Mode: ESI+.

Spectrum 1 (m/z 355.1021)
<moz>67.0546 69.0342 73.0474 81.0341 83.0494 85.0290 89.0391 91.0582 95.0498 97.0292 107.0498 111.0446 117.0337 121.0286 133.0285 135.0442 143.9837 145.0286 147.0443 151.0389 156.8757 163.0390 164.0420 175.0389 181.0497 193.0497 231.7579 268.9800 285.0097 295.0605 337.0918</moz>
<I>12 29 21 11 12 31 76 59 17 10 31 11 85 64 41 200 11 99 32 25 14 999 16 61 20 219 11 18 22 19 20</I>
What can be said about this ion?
[M+H]+ of C16H18O9. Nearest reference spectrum Chlorogenic Acid, O=C(C=Cc1ccc(O)c(O)c1)OC1CC(O)(C(=O)O)CC(O)C1O; the fit is partial, so an isomer is as likely. The isomer Cryptochlorogenic acid (O=C(C=Cc1ccc(O)c(O)c1)OC1C(O)CC(O)(C(=O)O)CC1O) fits about as well. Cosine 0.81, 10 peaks. CE 27.5.
Annotated peaks: 83.0494 = C5H7O+ | 89.0391 = C7H5+ | 107.0498 = C7H7O+ | 117.0337 = C8H5O+ | 135.0442 = C8H7O2+ | 145.0286 = C9H5O2+ | 163.0390 = C9H7O3+

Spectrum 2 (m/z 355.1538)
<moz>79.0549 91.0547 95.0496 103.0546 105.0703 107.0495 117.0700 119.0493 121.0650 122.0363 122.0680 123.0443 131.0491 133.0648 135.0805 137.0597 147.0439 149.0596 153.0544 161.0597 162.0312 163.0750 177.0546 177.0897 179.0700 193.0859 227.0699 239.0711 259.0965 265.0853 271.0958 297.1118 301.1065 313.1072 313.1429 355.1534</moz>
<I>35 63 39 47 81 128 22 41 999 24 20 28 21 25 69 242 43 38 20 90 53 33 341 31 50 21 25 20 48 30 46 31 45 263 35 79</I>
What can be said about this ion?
Composition C21H23O5+; not identified further. Estimated probability 1.00. CE 27.5.
Annotated peaks: 91.0547 = C7H7+ | 103.0546 = C8H7+ | 105.0703 = C8H9+ | 107.0495 = C7H7O+ | 119.0493 = C8H7O+ | 121.0650 = C8H9O+ | 135.0805 = C9H11O+ | 137.0597 = C8H9O2+ | 147.0439 = C9H7O2+ | 161.0597 = C10H9O2+ | 177.0546 = C10H9O3+ | 179.0700 = C10H11O3+ | 259.0965 = C15H15O4+ | 271.0958 = C16H15O4+ | 301.1065 = C17H17O5+ | 313.1072 = C18H17O5+ | 355.1534 = precursor

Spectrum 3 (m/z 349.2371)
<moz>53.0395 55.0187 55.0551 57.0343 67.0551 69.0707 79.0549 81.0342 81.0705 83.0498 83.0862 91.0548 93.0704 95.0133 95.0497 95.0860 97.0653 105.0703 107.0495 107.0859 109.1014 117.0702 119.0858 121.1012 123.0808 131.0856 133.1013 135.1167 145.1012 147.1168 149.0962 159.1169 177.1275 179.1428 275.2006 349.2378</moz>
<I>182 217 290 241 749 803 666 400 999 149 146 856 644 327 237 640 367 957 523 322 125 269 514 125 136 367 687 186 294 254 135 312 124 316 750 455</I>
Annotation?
Composition C21H33O4+; not identified further. Estimated probability 1.00. CE 27.5.
Annotated peaks: 53.0395 = C4H5+ | 55.0187 = C3H3O+ | 55.0551 = C4H7+ | 57.0343 = C3H5O+ | 67.0551 = C5H7+ | 69.0707 = C5H9+ | 79.0549 = C6H7+ | 81.0342 = C5H5O+ | 81.0705 = C6H9+ | 83.0498 = C5H7O+ | 83.0862 = C6H11+ | 91.0548 = C7H7+ | 93.0704 = C7H9+ | 95.0133 = C5H3O2+ | 95.0497 = C6H7O+ | 95.0860 = C7H11+ | 97.0653 = C6H9O+ | 105.0703 = C8H9+ | 107.0495 = C7H7O+ | 107.0859 = C8H11+ | 109.1014 = C8H13+ | 117.0702 = C9H9+ | 119.0858 = C9H11+ | 121.1012 = C9H13+ | 123.0808 = C8H11O+ | 131.0856 = C10H11+ | 133.1013 = C10H13+ | 135.1167 = C10H15+ | 145.1012 = C11H13+ | 147.1168 = C11H15+ | 149.0962 = C10H13O+ | 159.1169 = C12H15+ | 177.1275 = C12H17O+ | 179.1428 = C12H19O+ | 275.2006 = C18H27O2+ | 349.2378 = precursor
Candidates for C21H34O5 [M+H-H2O]+, with the chance of each: CCC=CCC1C(=O)C=CC1CCCCCCCC(=O)OCC(O)CO, p=0.38 | none of these, p=0.62

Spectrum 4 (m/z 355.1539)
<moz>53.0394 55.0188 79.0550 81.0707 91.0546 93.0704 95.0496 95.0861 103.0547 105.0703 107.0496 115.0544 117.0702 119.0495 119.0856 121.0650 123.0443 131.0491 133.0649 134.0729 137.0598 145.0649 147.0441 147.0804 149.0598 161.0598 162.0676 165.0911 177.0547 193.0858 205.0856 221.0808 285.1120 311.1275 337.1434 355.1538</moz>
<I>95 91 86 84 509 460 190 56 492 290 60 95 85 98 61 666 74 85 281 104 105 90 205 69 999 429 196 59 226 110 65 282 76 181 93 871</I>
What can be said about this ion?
Composition C21H23O5+; not identified further. Estimated probability 0.99. CE 27.5.
Annotated peaks: 53.0394 = C4H5+ | 55.0188 = C3H3O+ | 79.0550 = C6H7+ | 81.0707 = C6H9+ | 91.0546 = C7H7+ | 93.0704 = C7H9+ | 95.0496 = C6H7O+ | 95.0861 = C7H11+ | 103.0547 = C8H7+ | 105.0703 = C8H9+ | 107.0496 = C7H7O+ | 115.0544 = C9H7+ | 117.0702 = C9H9+ | 119.0495 = C8H7O+ | 119.0856 = C9H11+ | 121.0650 = C8H9O+ | 123.0443 = C7H7O2+ | 131.0491 = C9H7O+ | 133.0649 = C9H9O+ | 134.0729 = C9H10O+• | 137.0598 = C8H9O2+ | 145.0649 = C10H9O+ | 147.0441 = C9H7O2+ | 147.0804 = C10H11O+ | 149.0598 = C9H9O2+ | 161.0598 = C10H9O2+ | 162.0676 = C10H10O2+• | 165.0911 = C10H13O2+ | 177.0547 = C10H9O3+ | 193.0858 = C11H13O3+ | 205.0856 = C12H13O3+ | 221.0808 = C12H13O4+ | 285.1120 = C17H17O4+ | 311.1275 = C19H19O4+ | 337.1434 = C21H21O4+ | 355.1538 = precursor

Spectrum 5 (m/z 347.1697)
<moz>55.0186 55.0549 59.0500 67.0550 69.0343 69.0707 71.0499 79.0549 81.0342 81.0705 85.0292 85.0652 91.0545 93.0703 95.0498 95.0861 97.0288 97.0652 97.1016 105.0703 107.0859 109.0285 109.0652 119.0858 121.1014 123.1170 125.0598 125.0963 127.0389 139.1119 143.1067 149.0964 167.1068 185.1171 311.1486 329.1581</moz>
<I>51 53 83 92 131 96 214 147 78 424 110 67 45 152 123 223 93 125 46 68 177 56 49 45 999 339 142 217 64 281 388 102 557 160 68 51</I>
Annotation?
Composition C16H27O8+; not identified further. Estimated probability 1.00. CE 27.5.
Annotated peaks: 55.0186 = C3H3O+ | 55.0549 = C4H7+ | 59.0500 = C3H7O+ | 67.0550 = C5H7+ | 69.0343 = C4H5O+ | 69.0707 = C5H9+ | 71.0499 = C4H7O+ | 79.0549 = C6H7+ | 81.0342 = C5H5O+ | 81.0705 = C6H9+ | 85.0292 = C4H5O2+ | 85.0652 = C5H9O+ | 91.0545 = C7H7+ | 93.0703 = C7H9+ | 95.0498 = C6H7O+ | 95.0861 = C7H11+ | 97.0288 = C5H5O2+ | 97.0652 = C6H9O+ | 97.1016 = C7H13+ | 105.0703 = C8H9+ | 107.0859 = C8H11+ | 109.0285 = C6H5O2+ | 109.0652 = C7H9O+ | 119.0858 = C9H11+ | 121.1014 = C9H13+ | 123.1170 = C9H15+ | 125.0598 = C7H9O2+ | 125.0963 = C8H13O+ | 127.0389 = C6H7O3+ | 139.1119 = C9H15O+ | 143.1067 = C8H15O2+ | 149.0964 = C10H13O+ | 167.1068 = C10H15O2+ | 185.1171 = C10H17O3+ | 311.1486 = C16H23O6+

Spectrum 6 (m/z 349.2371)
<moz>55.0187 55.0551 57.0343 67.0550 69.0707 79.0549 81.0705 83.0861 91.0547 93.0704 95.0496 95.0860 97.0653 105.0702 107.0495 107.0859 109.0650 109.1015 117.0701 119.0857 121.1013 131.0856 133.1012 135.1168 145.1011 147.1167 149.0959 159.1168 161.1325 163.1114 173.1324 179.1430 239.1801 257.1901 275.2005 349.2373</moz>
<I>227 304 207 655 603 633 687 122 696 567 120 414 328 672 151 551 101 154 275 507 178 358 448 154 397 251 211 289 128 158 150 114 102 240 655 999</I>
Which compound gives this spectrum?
Composition C21H33O4+; not identified further. Estimated probability 1.00. CE 27.5.
Annotated peaks: 55.0187 = C3H3O+ | 55.0551 = C4H7+ | 57.0343 = C3H5O+ | 67.0550 = C5H7+ | 69.0707 = C5H9+ | 79.0549 = C6H7+ | 81.0705 = C6H9+ | 83.0861 = C6H11+ | 91.0547 = C7H7+ | 93.0704 = C7H9+ | 95.0496 = C6H7O+ | 95.0860 = C7H11+ | 97.0653 = C6H9O+ | 105.0702 = C8H9+ | 107.0495 = C7H7O+ | 107.0859 = C8H11+ | 109.0650 = C7H9O+ | 109.1015 = C8H13+ | 117.0701 = C9H9+ | 119.0857 = C9H11+ | 121.1013 = C9H13+ | 131.0856 = C10H11+ | 133.1012 = C10H13+ | 135.1168 = C10H15+ | 145.1011 = C11H13+ | 147.1167 = C11H15+ | 149.0959 = C10H13O+ | 159.1168 = C12H15+ | 161.1325 = C12H17+ | 163.1114 = C11H15O+ | 173.1324 = C13H17+ | 179.1430 = C12H19O+ | 239.1801 = C18H23+ | 257.1901 = C18H25O+ | 275.2005 = C18H27O2+ | 349.2373 = precursor
Candidates for C21H34O5 [M+H-H2O]+, with the chance of each: CCC=CCC1C(=O)C=CC1CCCCCCCC(=O)OCC(O)CO, p=0.38 | none of these, p=0.62

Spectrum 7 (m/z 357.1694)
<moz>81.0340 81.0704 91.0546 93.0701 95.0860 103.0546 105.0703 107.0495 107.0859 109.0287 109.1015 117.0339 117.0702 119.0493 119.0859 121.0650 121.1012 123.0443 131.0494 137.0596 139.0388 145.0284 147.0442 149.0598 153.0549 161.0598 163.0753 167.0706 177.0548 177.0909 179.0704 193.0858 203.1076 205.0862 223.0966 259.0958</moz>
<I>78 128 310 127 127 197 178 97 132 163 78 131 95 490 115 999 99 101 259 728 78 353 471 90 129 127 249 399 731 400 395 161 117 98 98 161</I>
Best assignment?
Composition C21H25O5+; not identified further. Estimated probability 1.00. CE 27.5.
Annotated peaks: 81.0340 = C5H5O+ | 81.0704 = C6H9+ | 91.0546 = C7H7+ | 93.0701 = C7H9+ | 95.0860 = C7H11+ | 103.0546 = C8H7+ | 105.0703 = C8H9+ | 107.0495 = C7H7O+ | 107.0859 = C8H11+ | 109.0287 = C6H5O2+ | 109.1015 = C8H13+ | 117.0339 = C8H5O+ | 117.0702 = C9H9+ | 119.0493 = C8H7O+ | 119.0859 = C9H11+ | 121.0650 = C8H9O+ | 121.1012 = C9H13+ | 123.0443 = C7H7O2+ | 131.0494 = C9H7O+ | 137.0596 = C8H9O2+ | 139.0388 = C7H7O3+ | 145.0284 = C9H5O2+ | 147.0442 = C9H7O2+ | 149.0598 = C9H9O2+ | 153.0549 = C8H9O3+ | 161.0598 = C10H9O2+ | 163.0753 = C10H11O2+ | 167.0706 = C9H11O3+ | 177.0548 = C10H9O3+ | 177.0909 = C11H13O2+ | 179.0704 = C10H11O3+ | 193.0858 = C11H13O3+ | 203.1076 = C13H15O2+ | 205.0862 = C12H13O3+ | 223.0966 = C12H15O4+ | 259.0958 = C15H15O4+

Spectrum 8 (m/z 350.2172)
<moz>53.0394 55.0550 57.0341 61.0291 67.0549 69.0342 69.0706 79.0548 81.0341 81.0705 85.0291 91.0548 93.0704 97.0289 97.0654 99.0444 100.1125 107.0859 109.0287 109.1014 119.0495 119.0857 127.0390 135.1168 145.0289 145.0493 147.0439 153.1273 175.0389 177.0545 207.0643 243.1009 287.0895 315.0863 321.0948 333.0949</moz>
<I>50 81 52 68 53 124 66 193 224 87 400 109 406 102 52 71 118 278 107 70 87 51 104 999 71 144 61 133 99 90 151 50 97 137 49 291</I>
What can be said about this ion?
Likely formula C16H28O7 ([M+NH4]+, ion C16H32NO7+). Estimated probability 0.95. CE 27.5.
Annotated peaks: 53.0394 = C4H5+ | 55.0550 = C4H7+ | 57.0341 = C3H5O+ | 61.0291 = C2H5O2+ | 67.0549 = C5H7+ | 69.0342 = C4H5O+ | 69.0706 = C5H9+ | 79.0548 = C6H7+ | 81.0341 = C5H5O+ | 81.0705 = C6H9+ | 85.0291 = C4H5O2+ | 91.0548 = C7H7+ | 93.0704 = C7H9+ | 97.0289 = C5H5O2+ | 97.0654 = C6H9O+ | 99.0444 = C5H7O2+ | 107.0859 = C8H11+ | 109.0287 = C6H5O2+ | 109.1014 = C8H13+ | 119.0495 = C8H7O+ | 119.0857 = C9H11+ | 127.0390 = C6H7O3+ | 135.1168 = C10H15+ | 145.0289 = C9H5O2+ | 145.0493 = C6H9O4+ | 147.0439 = C9H7O2+ | 153.1273 = C10H17O+ | 175.0389 = C10H7O3+ | 177.0545 = C10H9O3+

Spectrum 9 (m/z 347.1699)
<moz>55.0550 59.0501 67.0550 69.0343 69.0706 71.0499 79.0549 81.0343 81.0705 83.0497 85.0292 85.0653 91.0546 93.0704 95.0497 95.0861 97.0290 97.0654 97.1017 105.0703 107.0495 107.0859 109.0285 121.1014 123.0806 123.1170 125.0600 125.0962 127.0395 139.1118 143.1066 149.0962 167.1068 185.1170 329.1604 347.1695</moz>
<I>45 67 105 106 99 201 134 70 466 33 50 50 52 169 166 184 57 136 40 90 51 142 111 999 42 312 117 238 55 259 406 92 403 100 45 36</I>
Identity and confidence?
Composition C16H27O8+; not identified further. Estimated probability 1.00. CE 27.5.
Annotated peaks: 55.0550 = C4H7+ | 59.0501 = C3H7O+ | 67.0550 = C5H7+ | 69.0343 = C4H5O+ | 69.0706 = C5H9+ | 71.0499 = C4H7O+ | 79.0549 = C6H7+ | 81.0343 = C5H5O+ | 81.0705 = C6H9+ | 85.0292 = C4H5O2+ | 85.0653 = C5H9O+ | 91.0546 = C7H7+ | 93.0704 = C7H9+ | 95.0497 = C6H7O+ | 95.0861 = C7H11+ | 97.0290 = C5H5O2+ | 97.0654 = C6H9O+ | 97.1017 = C7H13+ | 105.0703 = C8H9+ | 107.0495 = C7H7O+ | 107.0859 = C8H11+ | 109.0285 = C6H5O2+ | 121.1014 = C9H13+ | 123.0806 = C8H11O+ | 123.1170 = C9H15+ | 125.0600 = C7H9O2+ | 125.0962 = C8H13O+ | 127.0395 = C6H7O3+ | 139.1118 = C9H15O+ | 143.1066 = C8H15O2+ | 149.0962 = C10H13O+ | 167.1068 = C10H15O2+ | 185.1170 = C10H17O3+ | 329.1604 = C16H25O7+ | 347.1695 = precursor

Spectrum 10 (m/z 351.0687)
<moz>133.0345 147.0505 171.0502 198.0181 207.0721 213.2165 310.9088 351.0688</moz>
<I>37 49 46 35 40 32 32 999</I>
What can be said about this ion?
Not annotated. CE 27.5.

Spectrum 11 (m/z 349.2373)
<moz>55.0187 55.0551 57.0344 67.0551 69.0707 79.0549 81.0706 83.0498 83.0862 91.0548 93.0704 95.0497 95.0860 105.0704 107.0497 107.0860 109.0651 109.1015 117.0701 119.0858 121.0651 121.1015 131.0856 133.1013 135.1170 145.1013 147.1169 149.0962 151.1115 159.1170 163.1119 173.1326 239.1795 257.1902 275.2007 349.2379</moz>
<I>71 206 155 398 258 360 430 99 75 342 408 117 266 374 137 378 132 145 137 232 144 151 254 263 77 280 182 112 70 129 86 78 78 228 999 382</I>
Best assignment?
Composition C21H33O4+; not identified further. Estimated probability 1.00. CE 27.5.
Annotated peaks: 55.0187 = C3H3O+ | 55.0551 = C4H7+ | 57.0344 = C3H5O+ | 67.0551 = C5H7+ | 69.0707 = C5H9+ | 79.0549 = C6H7+ | 81.0706 = C6H9+ | 83.0498 = C5H7O+ | 83.0862 = C6H11+ | 91.0548 = C7H7+ | 93.0704 = C7H9+ | 95.0497 = C6H7O+ | 95.0860 = C7H11+ | 105.0704 = C8H9+ | 107.0497 = C7H7O+ | 107.0860 = C8H11+ | 109.0651 = C7H9O+ | 109.1015 = C8H13+ | 117.0701 = C9H9+ | 119.0858 = C9H11+ | 121.0651 = C8H9O+ | 121.1015 = C9H13+ | 131.0856 = C10H11+ | 133.1013 = C10H13+ | 135.1170 = C10H15+ | 145.1013 = C11H13+ | 147.1169 = C11H15+ | 149.0962 = C10H13O+ | 151.1115 = C10H15O+ | 159.1170 = C12H15+ | 163.1119 = C11H15O+ | 173.1326 = C13H17+ | 239.1795 = C18H23+ | 257.1902 = C18H25O+ | 275.2007 = C18H27O2+ | 349.2379 = precursor
Candidates for C21H34O5 [M+H-H2O]+, with the chance of each: CCC=CCC1C(=O)C=CC1CCCCCCCC(=O)OCC(O)CO, p=0.38 | none of these, p=0.62

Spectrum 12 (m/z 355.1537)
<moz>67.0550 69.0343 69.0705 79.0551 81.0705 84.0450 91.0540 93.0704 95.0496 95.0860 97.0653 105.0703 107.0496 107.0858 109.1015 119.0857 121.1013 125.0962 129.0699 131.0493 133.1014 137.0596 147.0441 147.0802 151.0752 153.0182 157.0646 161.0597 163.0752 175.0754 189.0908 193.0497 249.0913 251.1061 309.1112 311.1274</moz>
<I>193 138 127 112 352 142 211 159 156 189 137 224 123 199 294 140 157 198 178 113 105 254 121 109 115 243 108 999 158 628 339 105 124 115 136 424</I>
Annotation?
Best ion formula, uncertain: C21H23O5+. Estimated probability 0.81. CE 27.5.
Annotated peaks: 67.0550 = C5H7+ | 69.0343 = C4H5O+ | 69.0705 = C5H9+ | 79.0551 = C6H7+ | 81.0705 = C6H9+ | 91.0540 = C7H7+ | 93.0704 = C7H9+ | 95.0496 = C6H7O+ | 95.0860 = C7H11+ | 97.0653 = C6H9O+ | 105.0703 = C8H9+ | 107.0496 = C7H7O+ | 107.0858 = C8H11+ | 109.1015 = C8H13+ | 119.0857 = C9H11+ | 121.1013 = C9H13+ | 125.0962 = C8H13O+ | 129.0699 = C10H9+ | 131.0493 = C9H7O+ | 133.1014 = C10H13+ | 137.0596 = C8H9O2+ | 147.0441 = C9H7O2+ | 147.0802 = C10H11O+ | 151.0752 = C9H11O2+ | 153.0182 = C7H5O4+ | 157.0646 = C11H9O+ | 161.0597 = C10H9O2+ | 163.0752 = C10H11O2+ | 175.0754 = C11H11O2+ | 189.0908 = C12H13O2+ | 193.0497 = C10H9O4+ | 249.0913 = C17H13O2+ | 251.1061 = C17H15O2+ | 311.1274 = C19H19O4+

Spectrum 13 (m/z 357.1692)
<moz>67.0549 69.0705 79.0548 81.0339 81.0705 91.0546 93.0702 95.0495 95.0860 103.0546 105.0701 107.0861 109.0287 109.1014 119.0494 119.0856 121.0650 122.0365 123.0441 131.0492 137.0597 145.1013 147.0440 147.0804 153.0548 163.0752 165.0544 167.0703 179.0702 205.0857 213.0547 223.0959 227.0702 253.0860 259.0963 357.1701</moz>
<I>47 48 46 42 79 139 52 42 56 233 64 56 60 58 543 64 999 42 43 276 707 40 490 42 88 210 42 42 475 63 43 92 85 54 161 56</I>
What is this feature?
Composition C21H25O5+; not identified further. Estimated probability 1.00. CE 27.5.
Annotated peaks: 67.0549 = C5H7+ | 69.0705 = C5H9+ | 79.0548 = C6H7+ | 81.0339 = C5H5O+ | 81.0705 = C6H9+ | 91.0546 = C7H7+ | 93.0702 = C7H9+ | 95.0495 = C6H7O+ | 95.0860 = C7H11+ | 103.0546 = C8H7+ | 105.0701 = C8H9+ | 107.0861 = C8H11+ | 109.0287 = C6H5O2+ | 109.1014 = C8H13+ | 119.0494 = C8H7O+ | 119.0856 = C9H11+ | 121.0650 = C8H9O+ | 123.0441 = C7H7O2+ | 131.0492 = C9H7O+ | 137.0597 = C8H9O2+ | 145.1013 = C11H13+ | 147.0440 = C9H7O2+ | 147.0804 = C10H11O+ | 153.0548 = C8H9O3+ | 163.0752 = C10H11O2+ | 165.0544 = C9H9O3+ | 167.0703 = C9H11O3+ | 179.0702 = C10H11O3+ | 205.0857 = C12H13O3+ | 213.0547 = C13H9O3+ | 223.0959 = C12H15O4+ | 227.0702 = C14H11O3+ | 253.0860 = C16H13O3+ | 259.0963 = C15H15O4+ | 357.1701 = precursor

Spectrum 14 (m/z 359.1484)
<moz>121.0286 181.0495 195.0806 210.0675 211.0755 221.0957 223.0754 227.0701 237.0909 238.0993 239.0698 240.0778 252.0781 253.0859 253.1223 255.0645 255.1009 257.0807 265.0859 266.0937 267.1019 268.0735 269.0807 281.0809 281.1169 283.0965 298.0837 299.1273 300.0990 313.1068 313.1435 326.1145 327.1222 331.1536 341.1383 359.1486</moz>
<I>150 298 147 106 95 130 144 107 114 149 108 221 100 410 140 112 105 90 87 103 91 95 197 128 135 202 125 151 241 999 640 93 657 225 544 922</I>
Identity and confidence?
Likely formula C20H22O6 ([M+H]+, ion C20H23O6+). Estimated probability 1.00. CE 27.5.
Annotated peaks: 121.0286 = C7H5O2+ | 181.0495 = C9H9O4+ | 195.0806 = C14H11O+ | 210.0675 = C14H10O2+• | 211.0755 = C14H11O2+ | 221.0957 = C16H13O+ | 223.0754 = C15H11O2+ | 227.0701 = C14H11O3+ | 237.0909 = C16H13O2+ | 238.0993 = C16H14O2+• | 239.0698 = C15H11O3+ | 240.0778 = C15H12O3+• | 252.0781 = C16H12O3+• | 253.0859 = C16H13O3+ | 253.1223 = C17H17O2+ | 255.0645 = C15H11O4+ | 255.1009 = C16H15O3+ | 257.0807 = C15H13O4+ | 265.0859 = C17H13O3+ | 266.0937 = C17H14O3+• | 267.1019 = C17H15O3+ | 269.0807 = C16H13O4+ | 281.0809 = C17H13O4+ | 281.1169 = C18H17O3+ | 283.0965 = C17H15O4+ | 298.0837 = C17H14O5+• | 299.1273 = C18H19O4+ | 300.0990 = C17H16O5+• | 313.1068 = C18H17O5+ | 313.1435 = C19H21O4+ | 327.1222 = C19H19O5+ | 331.1536 = C19H23O5+ | 341.1383 = C20H21O5+ | 359.1486 = precursor
Candidates for C20H22O6 [M+H]+, with the chance of each: COc1cc(-c2cc3cc(CCCO)cc(OC)c3o2)cc(OC)c1O, p=0.44 | none of these, p=0.56

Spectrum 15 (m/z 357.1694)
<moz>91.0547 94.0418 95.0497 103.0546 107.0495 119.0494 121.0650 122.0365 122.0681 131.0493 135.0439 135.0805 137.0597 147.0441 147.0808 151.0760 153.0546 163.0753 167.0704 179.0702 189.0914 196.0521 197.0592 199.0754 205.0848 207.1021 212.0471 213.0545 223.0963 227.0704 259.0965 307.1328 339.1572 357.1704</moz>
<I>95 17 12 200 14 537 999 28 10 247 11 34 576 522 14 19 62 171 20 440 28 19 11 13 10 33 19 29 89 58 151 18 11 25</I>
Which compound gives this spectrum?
Composition C21H25O5+; not identified further. Estimated probability 1.00. CE 27.5.
Annotated peaks: 91.0547 = C7H7+ | 103.0546 = C8H7+ | 119.0494 = C8H7O+ | 121.0650 = C8H9O+ | 131.0493 = C9H7O+ | 137.0597 = C8H9O2+ | 147.0441 = C9H7O2+ | 153.0546 = C8H9O3+ | 163.0753 = C10H11O2+ | 179.0702 = C10H11O3+ | 223.0963 = C12H15O4+ | 227.0704 = C14H11O3+ | 259.0965 = C15H15O4+ | 357.1704 = precursor

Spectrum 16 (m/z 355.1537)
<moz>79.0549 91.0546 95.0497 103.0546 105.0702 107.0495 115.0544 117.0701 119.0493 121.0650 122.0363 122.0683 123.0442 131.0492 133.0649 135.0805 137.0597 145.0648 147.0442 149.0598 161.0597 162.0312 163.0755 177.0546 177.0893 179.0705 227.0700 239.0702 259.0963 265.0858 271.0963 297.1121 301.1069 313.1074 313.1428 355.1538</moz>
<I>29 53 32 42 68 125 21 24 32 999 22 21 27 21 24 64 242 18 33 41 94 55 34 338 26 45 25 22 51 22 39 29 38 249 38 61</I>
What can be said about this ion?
Composition C21H23O5+; not identified further. Estimated probability 1.00. CE 27.5.
Annotated peaks: 91.0546 = C7H7+ | 103.0546 = C8H7+ | 105.0702 = C8H9+ | 107.0495 = C7H7O+ | 121.0650 = C8H9O+ | 135.0805 = C9H11O+ | 137.0597 = C8H9O2+ | 149.0598 = C9H9O2+ | 161.0597 = C10H9O2+ | 177.0546 = C10H9O3+ | 179.0705 = C10H11O3+ | 259.0963 = C15H15O4+ | 313.1074 = C18H17O5+ | 355.1538 = precursor

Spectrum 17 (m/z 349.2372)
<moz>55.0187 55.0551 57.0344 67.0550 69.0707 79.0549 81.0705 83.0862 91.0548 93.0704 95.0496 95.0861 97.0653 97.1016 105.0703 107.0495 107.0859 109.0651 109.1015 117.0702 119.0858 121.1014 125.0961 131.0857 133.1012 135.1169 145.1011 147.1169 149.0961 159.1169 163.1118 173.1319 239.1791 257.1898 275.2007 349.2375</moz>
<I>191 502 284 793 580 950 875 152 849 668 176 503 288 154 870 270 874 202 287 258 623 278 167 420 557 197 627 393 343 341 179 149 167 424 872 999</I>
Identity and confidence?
Composition C21H33O4+; not identified further. Estimated probability 1.00. CE 27.5.
Annotated peaks: 55.0187 = C3H3O+ | 55.0551 = C4H7+ | 57.0344 = C3H5O+ | 67.0550 = C5H7+ | 69.0707 = C5H9+ | 79.0549 = C6H7+ | 81.0705 = C6H9+ | 83.0862 = C6H11+ | 91.0548 = C7H7+ | 93.0704 = C7H9+ | 95.0496 = C6H7O+ | 95.0861 = C7H11+ | 97.0653 = C6H9O+ | 97.1016 = C7H13+ | 105.0703 = C8H9+ | 107.0495 = C7H7O+ | 107.0859 = C8H11+ | 109.0651 = C7H9O+ | 109.1015 = C8H13+ | 117.0702 = C9H9+ | 119.0858 = C9H11+ | 121.1014 = C9H13+ | 125.0961 = C8H13O+ | 131.0857 = C10H11+ | 133.1012 = C10H13+ | 135.1169 = C10H15+ | 145.1011 = C11H13+ | 147.1169 = C11H15+ | 149.0961 = C10H13O+ | 159.1169 = C12H15+ | 163.1118 = C11H15O+ | 173.1319 = C13H17+ | 239.1791 = C18H23+ | 257.1898 = C18H25O+ | 275.2007 = C18H27O2+ | 349.2375 = precursor
Candidates for C21H34O5 [M+H-H2O]+, with the chance of each: CCC=CCC1C(=O)C=CC1CCCCCCCC(=O)OCC(O)CO, p=0.38 | none of these, p=0.62

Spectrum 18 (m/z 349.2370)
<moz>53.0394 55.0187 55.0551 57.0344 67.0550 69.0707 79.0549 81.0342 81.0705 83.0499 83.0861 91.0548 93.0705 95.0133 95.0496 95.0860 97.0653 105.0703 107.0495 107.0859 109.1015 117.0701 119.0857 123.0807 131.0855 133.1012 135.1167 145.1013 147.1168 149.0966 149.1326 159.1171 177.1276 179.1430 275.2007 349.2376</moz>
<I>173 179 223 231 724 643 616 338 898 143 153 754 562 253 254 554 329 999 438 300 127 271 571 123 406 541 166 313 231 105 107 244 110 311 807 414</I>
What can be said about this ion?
Composition C21H33O4+; not identified further. Estimated probability 1.00. CE 27.5.
Annotated peaks: 53.0394 = C4H5+ | 55.0187 = C3H3O+ | 55.0551 = C4H7+ | 57.0344 = C3H5O+ | 67.0550 = C5H7+ | 69.0707 = C5H9+ | 79.0549 = C6H7+ | 81.0342 = C5H5O+ | 81.0705 = C6H9+ | 83.0499 = C5H7O+ | 83.0861 = C6H11+ | 91.0548 = C7H7+ | 93.0705 = C7H9+ | 95.0133 = C5H3O2+ | 95.0496 = C6H7O+ | 95.0860 = C7H11+ | 97.0653 = C6H9O+ | 105.0703 = C8H9+ | 107.0495 = C7H7O+ | 107.0859 = C8H11+ | 109.1015 = C8H13+ | 117.0701 = C9H9+ | 119.0857 = C9H11+ | 123.0807 = C8H11O+ | 131.0855 = C10H11+ | 133.1012 = C10H13+ | 135.1167 = C10H15+ | 145.1013 = C11H13+ | 147.1168 = C11H15+ | 149.0966 = C10H13O+ | 149.1326 = C11H17+ | 159.1171 = C12H15+ | 177.1276 = C12H17O+ | 179.1430 = C12H19O+ | 275.2007 = C18H27O2+ | 349.2376 = precursor
Candidates for C21H34O5 [M+H-H2O]+, with the chance of each: CCC=CCC1C(=O)C=CC1CCCCCCCC(=O)OCC(O)CO, p=0.38 | none of these, p=0.62

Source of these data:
Species named by the depositors: Carya illinoinensis
Instrument: Q Exactive
Study: Reference metabolome of Carya illinoinensis, several tissues, redundant spectra removed
